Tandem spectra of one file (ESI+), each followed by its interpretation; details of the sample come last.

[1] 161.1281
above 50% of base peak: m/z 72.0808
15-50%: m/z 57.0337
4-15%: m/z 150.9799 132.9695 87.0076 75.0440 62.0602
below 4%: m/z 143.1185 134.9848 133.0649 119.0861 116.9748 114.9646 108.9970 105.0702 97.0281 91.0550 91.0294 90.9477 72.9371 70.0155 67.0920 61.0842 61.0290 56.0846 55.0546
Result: The ion is C7H17N2O2+. Likely class: Carboxylic acids and derivatives. Retention time: 3.0 min.
Peak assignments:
- 75.0440 = C3H7O2+ loss of C4H10N2
- 72.0808 = C4H10N+ loss of C3H7NO2
- 62.0602 = C2H8NO+ loss of C5H9NO
- 57.0337 = C3H5O+

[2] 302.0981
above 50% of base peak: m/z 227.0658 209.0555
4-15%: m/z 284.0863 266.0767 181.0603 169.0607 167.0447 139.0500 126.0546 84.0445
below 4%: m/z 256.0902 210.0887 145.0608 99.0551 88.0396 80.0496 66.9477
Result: The ion is C11H16N3O7+. Retention time: 3.1 min.
Peak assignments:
- 266.0767 = C11H12N3O5+ loss of 2 H2O
- 227.0658 = C9H11N2O5+ loss of C2H5NO2
- 209.0555 = C9H9N2O4+ loss of C2H7NO3
- 181.0603 = C8H9N2O3+
- 169.0607 = C7H9N2O3+
- 167.0447 = C7H7N2O3+
- 139.0500 = C6H7N2O2+
- 126.0546 = C6H8NO2+
- 84.0445 = C4H6NO+

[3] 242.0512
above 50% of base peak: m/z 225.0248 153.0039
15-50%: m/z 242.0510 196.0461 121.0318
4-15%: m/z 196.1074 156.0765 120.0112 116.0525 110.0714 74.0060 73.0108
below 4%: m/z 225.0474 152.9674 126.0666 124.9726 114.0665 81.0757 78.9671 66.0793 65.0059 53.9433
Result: C7H16NO4S2+; most likely C7H15NO4S2 as [M+H]+. No structure assigned. Likely class: Carboxylic acids and derivatives. Retention time: 3.1 min.
Candidates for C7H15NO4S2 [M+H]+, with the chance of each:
- 2-amino-3-(3-methylsulfonylpropylsulfanyl)propanoic acid, CS(=O)(=O)CCCSCC(N)C(=O)O (in silico): 0.13
- something else: 0.87
Peak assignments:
- 242.0510 = precursor
- 225.0248 = C7H13O4S2+ loss of NH3
- 196.0461 = C6H14NO2S2+ loss of CH2O2
- 153.0039 = C4H9O2S2+ loss of C3H7NO2
- 121.0318 = C4H9O2S+
- 120.0112 = C3H6NO2S+
- 116.0525 = C5H10NS+
- 74.0060 = C2H4NS+
- 73.0108 = C3H5S+

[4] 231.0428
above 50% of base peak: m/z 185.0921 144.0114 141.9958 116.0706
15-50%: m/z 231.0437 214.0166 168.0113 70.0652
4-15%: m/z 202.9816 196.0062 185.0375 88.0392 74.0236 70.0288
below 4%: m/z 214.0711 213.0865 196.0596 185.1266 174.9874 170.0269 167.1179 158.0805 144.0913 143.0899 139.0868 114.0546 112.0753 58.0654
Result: C8H11N2O4S+; most likely C8H10N2O4S as [M+H]+. No structure assigned. Likely class: Carboxylic acids and derivatives. Retention time: 3.1 min.
Peak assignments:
- 231.0437 = precursor
- 214.0166 = C8H8NO4S+ loss of NH3
- 196.0062 = C8H6NO3S+ loss of H2O + NH3
- 185.0375 = C7H9N2O2S+ loss of CH2O2
- 168.0113 = C7H6NO2S+ loss of CH5NO2
- 144.0114 = C5H6NO2S+ loss of C3H5NO2
- 141.9958 = C5H4NO2S+ loss of C3H7NO2
- 116.0706 = C5H10NO2+
- 88.0392 = C3H6NO2+
- 74.0236 = C2H4NO2+
- 70.0652 = C4H8N+
- 70.0288 = C3H4NO+

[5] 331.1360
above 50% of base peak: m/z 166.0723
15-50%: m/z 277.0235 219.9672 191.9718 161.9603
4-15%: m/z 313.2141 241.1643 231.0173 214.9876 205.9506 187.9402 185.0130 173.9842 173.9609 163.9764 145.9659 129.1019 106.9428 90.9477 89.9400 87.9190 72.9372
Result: No confident match or formula. Retention time: 3.2 min.

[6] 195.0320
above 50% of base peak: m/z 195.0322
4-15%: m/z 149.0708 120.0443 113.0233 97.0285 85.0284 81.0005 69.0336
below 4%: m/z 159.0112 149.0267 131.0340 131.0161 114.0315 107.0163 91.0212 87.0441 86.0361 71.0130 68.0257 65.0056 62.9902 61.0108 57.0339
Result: Best ion formula, uncertain: C6H11O5S+. Retention time: 3.3 min.
Peak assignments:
- 195.0322 = precursor
- 159.0112 = C6H7O3S+ loss of 2 H2O
- 149.0267 = C5H9O3S+ loss of CH2O2
- 131.0340 = C5H7O4+ loss of CH4OS
- 131.0161 = C5H7O2S+ loss of CH2O2 + H2O
- 113.0233 = C5H5O3+ loss of CH6O2S
- 107.0163 = C3H7O2S+ loss of C3H4O3
- 97.0285 = C5H5O2+ loss of CH6O3S
- 91.0212 = C3H7OS+
- 87.0441 = C4H7O2+
- 85.0284 = C4H5O2+
- 81.0005 = CH5O2S+
- 71.0130 = C3H3O2+
- 69.0336 = C4H5O+
- 65.0056 = CH5OS+
- 62.9902 = CH3OS+
- 61.0108 = C2H5S+
- 57.0339 = C3H5O+

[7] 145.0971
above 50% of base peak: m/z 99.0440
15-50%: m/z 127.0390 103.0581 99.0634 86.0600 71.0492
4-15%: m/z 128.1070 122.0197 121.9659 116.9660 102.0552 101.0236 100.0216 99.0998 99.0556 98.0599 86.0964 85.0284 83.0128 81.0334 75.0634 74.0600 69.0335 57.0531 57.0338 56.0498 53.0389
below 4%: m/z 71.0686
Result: The ion is C6H13N2O2+. Retention time: 3.4 min.
Peak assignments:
- 102.0552 = C4H8NO2+ loss of C2H5N
- 99.0556 = C4H7N2O+ loss of C2H6O
- 99.0440 = C5H7O2+ loss of CH6N2
- 98.0599 = C5H8NO+ loss of CH5NO
- 86.0964 = C5H12N+ loss of CHNO2
- 86.0600 = C4H8NO+ loss of C2H5NO
- 85.0284 = C4H5O2+ loss of C2H8N2
- 81.0334 = C5H5O+ loss of CH8N2O
- 74.0600 = C3H8NO+ loss of C3H5NO
- 71.0492 = C4H7O+ loss of C2H6N2O
- 69.0335 = C4H5O+ loss of C2H8N2O
- 57.0338 = C3H5O+ loss of C3H8N2O
- 56.0498 = C3H6N+ loss of C3H7NO2
- 53.0389 = C4H5+ loss of C2H8N2O2

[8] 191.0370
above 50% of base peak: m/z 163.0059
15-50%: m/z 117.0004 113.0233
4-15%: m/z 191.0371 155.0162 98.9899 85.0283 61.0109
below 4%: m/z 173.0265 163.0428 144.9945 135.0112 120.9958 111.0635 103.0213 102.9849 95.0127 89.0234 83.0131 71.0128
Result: The ion is C7H11O4S+. Retention time: 3.4 min.
Peak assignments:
- 191.0371 = precursor
- 163.0059 = C5H7O4S+ loss of C2H4
- 155.0162 = C7H7O2S+ loss of 2 H2O
- 117.0004 = C4H5O2S+ loss of C3H6O2
- 113.0233 = C5H5O3+ loss of C2H6OS
- 98.9899 = C4H3OS+ loss of C3H8O3
- 85.0283 = C4H5O2+
- 61.0109 = C2H5S+

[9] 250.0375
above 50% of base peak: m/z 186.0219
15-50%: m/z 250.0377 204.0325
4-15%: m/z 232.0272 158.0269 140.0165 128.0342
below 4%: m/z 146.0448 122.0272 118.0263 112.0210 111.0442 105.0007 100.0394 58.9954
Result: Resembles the [M+H]+ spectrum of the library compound (O=C(O)CCC(NC(CS)C(=O)O)C(=O)O, m/z 252.0536); the precursor differs by -H2. Ion C8H12NO6S+, neutral C8H11NO6S. Most simply two fewer hydrogens (one more ring or double bond), position undetermined. Treat the relationship as a lead only. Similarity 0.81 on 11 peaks. Retention time: 3.4 min.
Peak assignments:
- 250.0377 = precursor
- 232.0272 = C8H10NO5S+ loss of H2O
- 204.0325 = C7H10NO4S+ loss of CH2O2
- 186.0219 = C7H8NO3S+ loss of CH2O2 + H2O
- 158.0269 = C6H8NO2S+ loss of C2H4O4
- 146.0448 = C5H8NO4+
- 140.0165 = C6H6NOS+
- 128.0342 = C5H6NO3+
- 122.0272 = C3H8NO2S+
- 112.0210 = C5H6NS+
- 105.0007 = C3H5O2S+
- 100.0394 = C4H6NO2+
- 58.9954 = C2H3S+

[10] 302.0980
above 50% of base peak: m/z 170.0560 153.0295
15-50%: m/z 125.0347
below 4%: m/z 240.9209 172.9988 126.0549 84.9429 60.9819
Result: C11H16N3O7+; most likely C11H15N3O7 as [M+H]+. No structure assigned. Likely class: Pyrimidine nucleosides. Retention time: 3.4 min.
Candidates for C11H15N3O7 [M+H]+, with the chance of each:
- 5-Carbamoylmethyl uridine, NC(=O)Cc1cn(C2OC(CO)C(O)C2O)c(=O)[nH]c1=O: 0.50
- something else: 0.50
Peak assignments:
- 170.0560 = C6H8N3O3+
- 153.0295 = C6H5N2O3+
- 125.0347 = C5H5N2O2+

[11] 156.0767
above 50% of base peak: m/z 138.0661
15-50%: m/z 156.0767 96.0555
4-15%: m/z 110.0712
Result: C6H10N3O2+; most likely C6H9N3O2 as [M+H]+. No structure assigned. Retention time: 3.6 min.
Candidates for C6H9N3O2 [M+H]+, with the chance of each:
- 3-(2-amino-1H-imidazol-5-yl)propanoic acid, Nc1ncc(CCC(=O)O)[nH]1: 0.23
- something else: 0.77
Peak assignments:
- 156.0767 = precursor
- 138.0661 = C6H8N3O+ loss of H2O
- 110.0712 = C5H8N3+ loss of CH2O2
- 96.0555 = C4H6N3+ loss of C2H4O2

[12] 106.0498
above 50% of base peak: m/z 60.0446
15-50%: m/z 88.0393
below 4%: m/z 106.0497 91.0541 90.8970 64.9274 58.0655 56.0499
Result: The ion is C3H8NO3+. Likely class: Carboxylic acids and derivatives. Possibly formed in the source. Retention time: 3.6 min.
Peak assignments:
- 106.0497 = precursor
- 88.0393 = C3H6NO2+ loss of H2O
- 60.0446 = C2H6NO+ loss of CH2O2

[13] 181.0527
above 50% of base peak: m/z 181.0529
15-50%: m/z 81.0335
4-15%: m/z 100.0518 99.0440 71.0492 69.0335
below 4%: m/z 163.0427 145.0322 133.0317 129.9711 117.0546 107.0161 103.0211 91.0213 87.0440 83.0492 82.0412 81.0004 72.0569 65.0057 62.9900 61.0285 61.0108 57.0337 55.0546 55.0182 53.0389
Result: The ion is C6H13O4S+. Retention time: 3.6 min.
Candidates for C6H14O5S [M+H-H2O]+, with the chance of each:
- C[S+]([O-])CC(O)C(O)C(O)CO (in silico): 0.17
- something else: 0.83
Peak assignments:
- 181.0529 = precursor
- 163.0427 = C6H11O3S+ loss of H2O
- 145.0322 = C6H9O2S+ loss of 2 H2O
- 117.0546 = C5H9O3+ loss of CH4OS
- 107.0161 = C3H7O2S+ loss of C3H6O2
- 99.0440 = C5H7O2+ loss of CH6O2S
- 91.0213 = C3H7OS+ loss of C3H6O3
- 83.0492 = C5H7O+ loss of CH6O3S
- 81.0335 = C5H5O+
- 81.0004 = CH5O2S+
- 71.0492 = C4H7O+
- 69.0335 = C4H5O+
- 65.0057 = CH5OS+
- 62.9900 = CH3OS+
- 61.0285 = C2H5O2+
- 61.0108 = C2H5S+
- 57.0337 = C3H5O+
- 55.0182 = C3H3O+
- 53.0389 = C4H5+

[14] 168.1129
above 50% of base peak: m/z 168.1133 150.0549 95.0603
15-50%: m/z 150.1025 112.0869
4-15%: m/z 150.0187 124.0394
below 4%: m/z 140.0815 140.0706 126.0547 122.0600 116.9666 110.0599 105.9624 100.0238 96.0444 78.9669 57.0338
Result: [M+H]+ of C8H13N3O; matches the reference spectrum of CCC(=O)NCCc1c[nH]cn1. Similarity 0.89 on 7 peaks. Retention time: 3.6 min.
Peak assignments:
- 168.1133 = precursor
- 150.1025 = C8H12N3+ loss of H2O
- 122.0600 = C7H8NO+ loss of CH6N2
- 112.0869 = C5H10N3+ from *NCCc1c[nH]cn1
- 96.0444 = C5H6NO+ loss of C3H8N2
- 95.0603 = C5H7N2+ from *CCc1c[nH]cn1
- 57.0338 = C3H5O+

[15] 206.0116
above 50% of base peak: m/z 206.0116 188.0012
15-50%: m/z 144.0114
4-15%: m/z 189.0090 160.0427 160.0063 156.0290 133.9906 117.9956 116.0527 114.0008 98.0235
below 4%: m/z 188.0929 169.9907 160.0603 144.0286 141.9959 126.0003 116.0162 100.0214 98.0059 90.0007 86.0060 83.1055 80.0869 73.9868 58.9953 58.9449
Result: C6H8NO5S+; most likely C6H7NO5S as [M+H]+. No structure assigned. Likely class: Carboxylic acids and derivatives. Retention time: 3.6 min.
Candidates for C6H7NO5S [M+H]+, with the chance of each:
- O=C(O)C1=NC(C(=O)O)CS(=O)C1 (in silico): 0.20
- something else: 0.80
Peak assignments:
- 206.0116 = precursor
- 189.0090 = C6H7NO4S+•
- 188.0012 = C6H6NO4S+ loss of H2O
- 160.0063 = C5H6NO3S+ loss of CH2O2
- 156.0290 = C6H6NO4+ loss of H2OS
- 144.0114 = C5H6NO2S+ loss of CH2O3
- 133.9906 = C3H4NO3S+ loss of C3H4O2
- 117.9956 = C3H4NO2S+ loss of C3H4O3
- 114.0008 = C4H4NOS+ loss of C2H4O4
- 98.0235 = C4H4NO2+

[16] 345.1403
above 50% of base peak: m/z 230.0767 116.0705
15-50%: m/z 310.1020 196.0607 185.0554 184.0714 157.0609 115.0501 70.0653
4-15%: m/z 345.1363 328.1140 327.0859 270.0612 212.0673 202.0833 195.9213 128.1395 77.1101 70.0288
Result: C13H21N4O7+; most likely C13H20N4O7 as [M+H]+. No structure assigned. Likely class: Polypeptides. Retention time: 3.6 min.
Peak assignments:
- 345.1363 = precursor
- 328.1140 = C13H18N3O7+ loss of NH3
- 270.0612 = C11H12NO7+ loss of C2H9N3
- 230.0767 = C8H12N3O5+
- 212.0673 = C8H10N3O4+
- 196.0607 = C9H10NO4+
- 185.0554 = C7H9N2O4+
- 184.0714 = C7H10N3O3+
- 157.0609 = C6H9N2O3+
- 116.0705 = C5H10NO2+
- 115.0501 = C4H7N2O2+
- 70.0653 = C4H8N+
- 70.0288 = C3H4NO+

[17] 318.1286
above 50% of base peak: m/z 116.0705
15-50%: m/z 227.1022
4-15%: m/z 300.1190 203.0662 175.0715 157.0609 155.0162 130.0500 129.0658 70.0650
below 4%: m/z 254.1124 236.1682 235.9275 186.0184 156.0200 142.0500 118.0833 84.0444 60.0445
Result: C12H20N3O7+; most likely C12H19N3O7 as [M+H]+. No structure assigned. Retention time: 3.7 min.
Peak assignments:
- 300.1190 = C12H18N3O6+ loss of H2O
- 227.1022 = C10H15N2O4+ loss of C2H5NO3
- 203.0662 = C7H11N2O5+
- 175.0715 = C6H11N2O4+
- 157.0609 = C6H9N2O3+
- 130.0500 = C5H8NO3+
- 129.0658 = C5H9N2O2+
- 116.0705 = C5H10NO2+
- 70.0650 = C4H8N+

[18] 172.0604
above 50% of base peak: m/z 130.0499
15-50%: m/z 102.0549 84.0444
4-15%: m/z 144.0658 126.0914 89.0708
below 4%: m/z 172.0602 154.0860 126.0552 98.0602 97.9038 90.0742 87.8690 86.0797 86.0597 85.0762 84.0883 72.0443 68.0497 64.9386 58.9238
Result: The ion is C7H10NO4+. Likely class: Carboxylic acids and derivatives. Retention time: 3.7 min.
Peak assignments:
- 172.0602 = precursor
- 144.0658 = C6H10NO3+ loss of CO
- 130.0499 = C5H8NO3+ loss of C2H2O
- 102.0549 = C4H8NO2+ loss of C3H2O2
- 84.0444 = C4H6NO+ loss of C3H4O3

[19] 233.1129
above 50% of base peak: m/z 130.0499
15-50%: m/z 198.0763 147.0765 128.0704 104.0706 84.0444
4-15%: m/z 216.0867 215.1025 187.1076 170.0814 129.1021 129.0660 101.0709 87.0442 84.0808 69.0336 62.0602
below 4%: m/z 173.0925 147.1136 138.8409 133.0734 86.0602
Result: C9H17N2O5+; most likely C9H16N2O5 as [M+H]+. No structure assigned. Likely class: Carboxylic acids and derivatives. Retention time: 3.8 min.
Candidates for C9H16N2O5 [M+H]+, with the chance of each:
- 3-hydroxybutyroyl glutamine, CC(O)CC(=O)NC(CCC(N)=O)C(=O)O (in silico): 0.11
- something else: 0.89
Peak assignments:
- 216.0867 = C9H14NO5+ loss of NH3
- 215.1025 = C9H15N2O4+ loss of H2O
- 198.0763 = C9H12NO4+ loss of H2O + NH3
- 187.1076 = C8H15N2O3+ loss of CH2O2
- 170.0814 = C8H12NO3+ loss of CH5NO2
- 147.0765 = C5H11N2O3+ loss of C4H6O2
- 130.0499 = C5H8NO3+
- 129.1021 = C6H13N2O+
- 129.0660 = C5H9N2O2+
- 128.0704 = C6H10NO2+
- 104.0706 = C4H10NO2+
- 101.0709 = C4H9N2O+
- 87.0442 = C4H7O2+
- 84.0808 = C5H10N+
- 84.0444 = C4H6NO+
- 69.0336 = C4H5O+
- 62.0602 = C2H8NO+

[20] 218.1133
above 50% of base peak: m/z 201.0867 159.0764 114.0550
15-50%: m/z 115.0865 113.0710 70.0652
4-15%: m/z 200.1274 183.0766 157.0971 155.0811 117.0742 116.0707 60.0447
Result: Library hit: Acetylcitrulline; C8H15N3O4; [M+H]+; CC(=O)NC(CCCNC(N)=O)C(=O)O. Class: Carboxylic acids and derivatives. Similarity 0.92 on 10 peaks. Retention time: 3.8 min.
Peak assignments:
- 201.0867 = C8H13N2O4+ loss of NH3
- 183.0766 = C8H11N2O3+ loss of H2O + NH3
- 159.0764 = C6H11N2O3+ from *C(CCCNC(N)=O)C(=O)O
- 157.0971 = C7H13N2O2+ loss of CH3NO2
- 155.0811 = C7H11N2O2+ loss of CH5NO2
- 115.0865 = C5H11N2O+
- 114.0550 = C5H8NO2+
- 113.0710 = C5H9N2O+
- 70.0652 = C4H8N+
- 60.0447 = C2H6NO+

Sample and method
Source: Homo sapiens
Material: urine
Method: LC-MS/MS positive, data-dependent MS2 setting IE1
Treatment: smokers
Project: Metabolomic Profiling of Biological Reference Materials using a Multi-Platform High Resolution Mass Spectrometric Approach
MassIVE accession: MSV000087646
